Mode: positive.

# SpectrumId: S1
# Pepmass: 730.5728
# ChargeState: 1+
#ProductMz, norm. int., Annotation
95.0856, 3, 
109.1021, 3, 
124.0856, 3, 
124.9982, 2, 
135.1172, 2, 
184.0721, 100, 
294.3130, 4, 
307.3007, 4, 
308.2979, 2, 
337.2723, 18, C21H37O3+
338.2745, 4, 
339.2882, 54, C21H39O3+
340.2922, 12, 
390.2792, 2, 
392.2895, 13, C20H43NO4P+
393.2949, 2, 
587.5402, 3, 
589.5514, 7, C39H73O3+
590.5572, 4, 
591.5671, 3, 
668.4875, 2, 
728.5552, 2, 
Ion formula C41H81NO7P+; adduct and structure open. Retention 11.6 min.

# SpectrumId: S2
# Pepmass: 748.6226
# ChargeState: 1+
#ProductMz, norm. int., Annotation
164.0092, 4, 
184.0724, 73, 
185.0789, 5, 
279.2679, 2, 
361.2733, 15, C23H37O3+
362.2794, 4, 
387.2859, 3, 
390.2759, 3, 
392.2926, 4, 
605.5481, 13, C39H73O4+
606.5513, 9, 
609.5267, 3, 
703.4600, 4, 
709.3788, 100, 
709.4837, 3, 
710.3856, 36, 
711.3799, 26, 
712.3867, 2, 
746.5010, 5, 
Level 3: PC O-34:0 | C42H86NO7P | [M+H]+. Retention 11.7 min.

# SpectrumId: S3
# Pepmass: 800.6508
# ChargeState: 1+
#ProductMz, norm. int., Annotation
145.9978, 4, 
146.9807, 6, 
164.0077, 7, 
167.9813, 3, 
184.0725, 100, 
184.1059, 3, 
185.0772, 12, 
237.1063, 3, 
599.4919, 3, 
621.4852, 20, C34H70O7P+
738.5432, 3, 
745.4830, 19, 
746.4754, 3, 
757.5075, 4, 
758.5252, 3, 
759.5195, 7, 
796.6102, 4, 
797.5322, 7, 
797.6478, 3, 
798.5311, 8, 
798.6323, 6, 
800.6458, 5, precursor
C46H91NO7P+; most likely C46H90NO7P as [M+H]+. No structure assigned. Retention 12.4 min.

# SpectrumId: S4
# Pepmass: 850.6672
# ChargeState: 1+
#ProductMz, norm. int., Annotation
113.0632, 6, 
114.0899, 9, 
125.0027, 6, 
146.9773, 6, 
184.0726, 100, 
184.1114, 7, C13H14N+
185.0521, 5, 
185.0768, 6, 
185.0974, 5, 
285.0127, 5, 
445.1145, 4, 
446.1027, 5, 
592.4687, 6, C32H67NO6P+
627.5333, 4, C41H71O4+
664.5690, 5, 
789.5512, 6, 
790.5681, 5, 
808.0198, 9, 
815.4636, 4, 
846.6299, 10, 
848.6658, 12, 
850.6564, 10, precursor
C50H93NO7P+; most likely C50H92NO7P as [M+H]+. No structure assigned. Retention 11.8 min.

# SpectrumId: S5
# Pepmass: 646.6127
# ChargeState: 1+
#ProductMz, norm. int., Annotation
169.0509, 3, 
171.1131, 3, 
191.0653, 4, 
250.2489, 3, 
252.2663, 10, 
262.2543, 27, 
263.2526, 3, 
264.2668, 100, C18H34N+
265.2711, 13, 
278.2422, 3, 
280.2602, 4, 
281.2702, 3, 
282.2804, 13, 
283.2856, 4, 
313.1596, 3, 
588.5171, 3, 
593.5872, 3, 
610.5883, 3, 
628.5995, 6, C42H78NO2+
629.6182, 3, 
643.5282, 4, 
643.5994, 4, 
Head-group and chain ions give ceramide: Cer 18:1;O2/24:2, C42H79NO3, [M+H]+. Double-bond positions are not determined. Retention 11.5 min.

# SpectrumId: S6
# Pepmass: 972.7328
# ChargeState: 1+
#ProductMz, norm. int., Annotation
252.2664, 5, 
253.2760, 7, 
264.2664, 45, 
265.2698, 6, 
343.2152, 4, 
545.2878, 4, 
612.6086, 23, C42H78NO+
613.6046, 12, 
614.5968, 4, 
630.6176, 100, C42H80NO2+
631.6245, 37, 
632.6177, 9, 
648.6394, 5, 
725.5652, 4, 
726.5614, 8, 
792.6897, 4, C45H94NO9+
793.6599, 6, 
843.4943, 4, 
954.7176, 29, C54H100NO12+
955.7275, 11, C54H101NO12+•
956.7106, 6, 
957.7289, 5, 
C54H102NO13+; most likely C54H101NO13 as [M+H]+. No structure assigned. Likely class: Sphingolipids. Retention 10.7 min.

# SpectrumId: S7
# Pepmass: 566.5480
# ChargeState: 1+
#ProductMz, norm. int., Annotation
236.2370, 5, C16H30N+
252.2675, 13, C17H34N+
253.2756, 3, 
264.2677, 100, C18H34N+
265.2711, 18, 
282.2772, 22, C18H36NO+
283.2804, 2, 
284.2930, 2, 
Level 3: Cer 18:1;O2/18:0 | C36H71NO3 | [M+H]+. Retention 11.3 min.

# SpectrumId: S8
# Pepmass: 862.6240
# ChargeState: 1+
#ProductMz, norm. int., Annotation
184.0723, 3, 
252.2691, 9, C17H34N+
256.2641, 3, 
264.2679, 100, C18H34N+
265.2705, 22, 
266.2736, 4, 
282.2791, 13, C18H36NO+
283.2801, 3, 
490.4950, 6, C33H64NO+
491.5071, 2, 
502.5000, 20, 
503.5046, 5, 
504.5127, 4, C34H66NO+
520.5073, 90, C34H66NO2+
521.5100, 29, 
522.5181, 6, 
682.5646, 3, 
844.6145, 15, C46H86NO12+
845.6132, 7, 
846.6215, 2, 
[M+H]+ of Hex2Cer 18:1;O2/16:0, C46H87NO13; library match, given at the level the spectrum supports. Retention 11.4 min.

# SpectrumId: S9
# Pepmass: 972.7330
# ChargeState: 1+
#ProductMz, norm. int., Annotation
186.0794, 4, 
252.2690, 4, C17H34N+
264.2686, 36, C18H34N+
307.1478, 8, C24H19+
564.2477, 4, 
612.6008, 12, 
613.6132, 11, C39H81O4+
615.6592, 4, 
628.5969, 6, 
630.6185, 100, C42H80NO2+
631.6172, 50, 
632.6271, 27, 
648.6149, 6, 
650.6530, 6, 
713.5045, 7, C36H73O13+
726.5437, 6, 
756.5742, 4, 
792.6719, 7, C48H90NO7+
954.7296, 26, 
955.7280, 20, C54H101NO12+•
969.7060, 9, 
969.7604, 6, 
C54H102NO13+; most likely C54H101NO13 as [M+H]+. No structure assigned. Likely class: Sphingolipids. Retention 10.6 min.

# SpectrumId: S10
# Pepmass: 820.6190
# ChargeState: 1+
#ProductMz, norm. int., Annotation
86.0965, 8, C5H12N+
120.9665, 3, 
184.0720, 100, 
185.0783, 9, 
349.2047, 3, 
457.2078, 3, 
488.2731, 3, 
617.5900, 3, 
635.5574, 3, 
757.5104, 8, 
759.5298, 8, 
760.5540, 3, 
761.5394, 6, 
762.5470, 5, 
763.5458, 10, C44H78NO7P+•
764.5530, 4, C44H79NO7P+
775.5814, 4, 
816.5830, 7, 
816.7170, 3, 
817.5880, 7, 
818.5994, 4, 
820.6105, 9, precursor
Level 3: PC O-40:6 | C48H86NO7P | [M+H]+. Sum composition; the individual chains are not resolved. Retention 12.6 min.

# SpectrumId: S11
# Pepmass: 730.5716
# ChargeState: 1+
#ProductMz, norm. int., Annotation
107.0845, 3, 
121.1017, 3, 
146.9860, 3, 
184.0735, 100, 
209.0793, 2, 
294.3109, 3, 
307.3008, 4, 
308.3007, 2, 
337.2740, 12, C21H37O3+
338.2700, 3, 
339.2885, 37, C21H39O3+
340.2881, 13, 
392.2924, 5, 
543.4948, 3, 
544.4883, 4, 
587.5371, 5, C39H71O3+
588.5360, 3, 
589.5616, 4, 
590.5591, 3, 
591.5790, 3, 
668.4843, 3, 
727.5571, 4, 
Ion formula C41H81NO7P+; adduct and structure open. Likely class: Glycerophospholipids. Retention 11.6 min.

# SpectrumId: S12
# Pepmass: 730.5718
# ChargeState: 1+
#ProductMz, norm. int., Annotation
109.1046, 3, 
135.1190, 4, 
184.0720, 100, 
185.0731, 3, 
302.3054, 2, 
307.2961, 3, 
308.2907, 3, 
337.2719, 18, C21H37O3+
338.2719, 2, 
339.2881, 60, C21H39O3+
340.2878, 17, 
341.2921, 4, 
390.2701, 2, 
392.2868, 12, 
466.3285, 3, 
543.4902, 5, C33H68O3P+
587.5338, 3, 
589.5472, 7, 
590.5546, 3, 
591.5713, 7, C39H75O3+
668.4854, 3, 
727.5573, 6, 
Ion formula C41H81NO7P+; adduct and structure open. Likely class: Glycerophospholipids. Retention 11.0 min.

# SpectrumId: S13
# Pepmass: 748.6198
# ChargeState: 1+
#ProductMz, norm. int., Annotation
109.1015, 3, 
135.1168, 4, 
164.0076, 8, 
184.0728, 100, 
185.0759, 6, 
186.0769, 4, 
203.1794, 3, 
265.2500, 3, 
267.2639, 3, 
361.2729, 28, C23H37O3+
362.2781, 3, 
385.2743, 3, 
387.2848, 3, 
389.2999, 3, 
392.2895, 5, C20H43NO4P+
463.2238, 3, 
605.4901, 4, C34H70O6P+
605.5496, 26, C39H73O4+
606.5494, 12, 
607.5519, 3, 
609.5133, 3, 
748.6305, 3, 
ether phosphatidylcholine; PC O-34:0; C42H86NO7P; [M+H]+. Sum composition; the individual chains are not resolved. Retention 11.2 min.

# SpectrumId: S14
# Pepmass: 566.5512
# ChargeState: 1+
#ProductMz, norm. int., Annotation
104.1053, 4, 
153.1260, 5, C10H17O+
181.0860, 4, 
193.0819, 4, 
195.0994, 5, 
224.2429, 4, 
236.2335, 3, 
237.1469, 4, 
252.2703, 14, 
264.2674, 100, C18H34N+
265.2690, 22, 
276.1314, 4, 
279.2009, 4, 
282.2793, 19, C18H36NO+
284.2941, 5, C18H38NO+
310.3104, 9, C20H40NO+
349.2836, 4, 
355.2518, 3, 
373.2708, 4, 
438.4886, 3, 
481.4002, 4, 
548.5361, 4, 
Level 3: Cer 18:1;O2/18:0 | C36H71NO3 | [M+H]+. Retention 11.3 min.

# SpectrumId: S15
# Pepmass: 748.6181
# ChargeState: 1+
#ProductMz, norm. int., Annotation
121.0994, 2, 
135.1231, 2, 
149.1308, 3, 
164.0078, 3, 
184.0730, 100, 
185.0748, 11, 
186.0773, 4, 
203.1757, 2, 
307.2994, 2, 
330.2782, 2, 
361.2731, 21, C23H37O3+
387.2876, 3, 
390.2711, 4, 
392.2947, 4, 
605.5487, 17, C39H73O4+
606.5550, 6, 
607.5565, 4, 
707.4848, 3, 
746.5081, 3, 
746.6085, 3, 
748.6220, 3, precursor
Level 3: PC O-34:0 | C42H86NO7P | [M+H]+. Only the total of carbons and double bonds is known. Retention 11.4 min.

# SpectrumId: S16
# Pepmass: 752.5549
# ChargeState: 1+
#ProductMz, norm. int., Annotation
120.9682, 6, C2H2O4P+
121.0998, 8, 
145.0993, 7, 
164.0068, 14, 
184.0726, 19, 
203.1753, 8, 
307.2989, 13, C21H39O+
308.3033, 6, 
361.2716, 100, C23H37O3+
362.2755, 41, 
364.2599, 8, C18H39NO4P+
387.2921, 7, 
390.2786, 7, C27H36NO+
392.2919, 17, 
393.2958, 9, 
613.5515, 8, C41H73O3+
614.5615, 7, 
707.4968, 8, C41H72O7P+
709.5143, 10, C41H74O7P+
710.5189, 7, 
750.5308, 9, 
752.5547, 17, precursor
Ion formula C43H79NO7P+; adduct and structure open. Retention 12.2 min.

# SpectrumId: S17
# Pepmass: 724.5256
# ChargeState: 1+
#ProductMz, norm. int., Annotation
107.0838, 9, 
119.0849, 8, C9H11+
146.9794, 12, 
184.0719, 29, 
198.1164, 8, 
266.2859, 9, 
269.2234, 20, 
279.2668, 24, C19H35O+
337.2728, 15, C21H37O3+
339.2913, 8, 
361.2741, 100, C23H37O3+
362.2729, 14, 
364.2583, 37, C18H39NO4P+
392.2850, 13, 
542.4880, 59, 
584.5009, 9, C38H66NO3+
666.4818, 30, C38H69NO6P+
667.4839, 27, 
681.4745, 21, 
682.4870, 13, 
685.4351, 21, 
686.4373, 10, 
Ion formula C41H75NO7P+; adduct and structure open. Retention 12.0 min.

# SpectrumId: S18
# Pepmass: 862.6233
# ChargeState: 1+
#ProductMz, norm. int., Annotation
184.0721, 5, 
211.2019, 2, 
252.2661, 9, 
264.2674, 91, C18H34N+
265.2709, 25, 
266.2713, 4, 
282.2783, 8, C18H36NO+
283.2821, 4, 
490.4964, 4, C33H64NO+
491.5028, 5, 
502.4987, 18, C34H64NO+
503.4985, 6, 
504.5129, 6, C34H66NO+
520.5067, 100, C34H66NO2+
520.5843, 3, 
521.5089, 37, 
522.5157, 7, 
682.5577, 4, 
683.5684, 3, 
844.6124, 18, C46H86NO12+
845.6163, 6, 
846.6194, 3, 
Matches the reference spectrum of Hex2Cer 18:1;O2/16:0: C46H87NO13, ion [M+H]+. Double-bond positions are not determined. Retention 11.2 min.

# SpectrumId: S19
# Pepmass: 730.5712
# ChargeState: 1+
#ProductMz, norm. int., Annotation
95.0846, 11, C7H11+
184.0731, 98, 
247.2411, 12, C18H31+
265.2498, 22, 
290.2939, 9, 
307.2997, 22, C21H39O+
308.2982, 12, 
311.1360, 7, 
337.2688, 34, 
338.2798, 15, C17H41NO3P+
339.2872, 100, C21H39O3+
340.2905, 32, 
390.2678, 8, 
392.2926, 21, 
543.4982, 10, 
544.4890, 15, 
587.5441, 11, 
589.5543, 13, C39H73O3+
590.5549, 11, 
669.4709, 10, 
728.5481, 13, 
730.5753, 8, precursor
Ion formula C41H81NO7P+; adduct and structure open. Likely class: Glycerophospholipids. Retention 12.1 min.

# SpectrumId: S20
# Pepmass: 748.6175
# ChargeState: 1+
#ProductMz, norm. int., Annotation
125.0012, 2, 
164.0073, 5, 
184.0728, 100, 
185.0759, 7, 
203.1795, 2, 
361.2709, 18, C23H37O3+
387.2887, 5, C25H39O3+
390.2798, 4, 
392.2882, 4, 
604.5371, 3, 
605.5498, 26, C39H73O4+
606.5534, 16, 
607.5588, 2, 
707.5015, 2, 
746.5026, 3, 
746.5817, 3, 
Lipid: PC O-34:0 (C42H86NO7P, [M+H]+). Retention 10.8 min.

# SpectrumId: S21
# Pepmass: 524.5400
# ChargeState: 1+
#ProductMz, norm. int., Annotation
123.0436, 5, 
157.0860, 3, 
170.0930, 4, 
197.1228, 4, 
205.0800, 4, 
207.0617, 4, 
207.2186, 4, 
221.0814, 4, 
256.2617, 49, C16H34NO+
257.2673, 5, 
267.1158, 6, 
268.2992, 100, C18H38N+
269.2995, 14, 
279.1158, 3, 
281.1077, 3, 
286.3098, 5, C18H40NO+
303.1235, 4, 
307.1534, 4, 
334.2777, 3, 
341.0111, 3, 
506.5287, 20, C34H68NO+
507.5318, 5, 
C34H70NO2+; most likely C34H69NO2 as [M+H]+. No structure assigned. Retention 11.7 min.
Structure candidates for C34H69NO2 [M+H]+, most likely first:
  0.11 N-[(2S,3R)-3-hydroxyoctadecan-2-yl]hexadecanamide, CCCCCCCCCCCCCCCC(=O)NC(C)C(O)CCCCCCCCCCCCCCC
  0.89 none of these

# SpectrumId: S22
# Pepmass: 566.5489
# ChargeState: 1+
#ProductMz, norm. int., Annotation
104.1063, 2, 
113.0621, 3, 
147.9881, 3, 
163.0701, 4, 
192.1171, 2, 
236.2367, 8, C16H30N+
237.2364, 3, 
251.1255, 2, 
252.2674, 19, C17H34N+
253.2728, 3, 
254.2436, 4, 
259.1226, 2, 
261.1091, 2, 
264.2678, 100, C18H34N+
265.2711, 19, 
274.2832, 2, 
282.2420, 2, 
282.2792, 13, C18H36NO+
283.2838, 8, 
293.1802, 3, 
365.2602, 2, 
548.5427, 3, 
Head-group and chain ions give ceramide: Cer 18:1;O2/18:0, C36H71NO3, [M+H]+. Retention 11.3 min.

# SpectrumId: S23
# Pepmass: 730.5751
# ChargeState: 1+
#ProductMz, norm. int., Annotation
121.1035, 6, 
124.9976, 2, 
135.1159, 2, 
149.1305, 2, 
184.0735, 100, 
294.3137, 4, 
307.2984, 8, C21H39O+
337.2721, 19, C21H37O3+
338.2752, 10, 
339.2885, 50, C21H39O3+
340.2925, 24, 
392.2926, 9, 
393.2970, 3, 
466.3289, 2, 
587.5285, 4, 
589.5538, 11, C39H73O3+
590.5475, 3, 
591.5626, 6, 
666.4839, 3, 
668.4928, 5, 
727.5551, 3, 
728.5676, 2, 
Ion formula C41H81NO7P+; adduct and structure open. Retention 11.1 min.

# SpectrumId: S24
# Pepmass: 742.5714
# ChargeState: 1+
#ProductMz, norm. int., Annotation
146.9813, 2, 
184.0729, 100, 
185.0756, 5, 
603.5335, 11, C39H71O4+
605.5498, 11, C39H73O4+
742.5740, 5, 
C42H81NO7P+; most likely C42H80NO7P as [M+H]+. No structure assigned. Retention 10.6 min.

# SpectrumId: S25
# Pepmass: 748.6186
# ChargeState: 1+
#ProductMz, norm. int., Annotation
123.1151, 3, 
135.1170, 3, 
164.0067, 4, 
184.0729, 100, 
185.0766, 8, 
203.1805, 3, 
247.2390, 2, 
265.2522, 3, 
307.2977, 3, 
361.2729, 17, C23H37O3+
387.2888, 4, C25H39O3+
389.3016, 2, 
392.2928, 2, 
604.5361, 3, 
605.5513, 27, C39H73O4+
606.5555, 12, 
607.5593, 3, 
611.5396, 3, 
703.4596, 5, 
746.5043, 4, 
746.5772, 3, 
Lipid: PC O-34:0 (C42H86NO7P, [M+H]+). Retention 10.9 min.

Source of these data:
Species: Homo sapiens
Mass spectrometer: maXis
Run details: extract: ethyl acetate and methanol; method: Bruker maXis Impact II, C18 reversed-phase LC-MS/MS; material: sputum; clinical group: cystic fibrosis
Study: Longitudinal CF Sputum Samples
MassIVE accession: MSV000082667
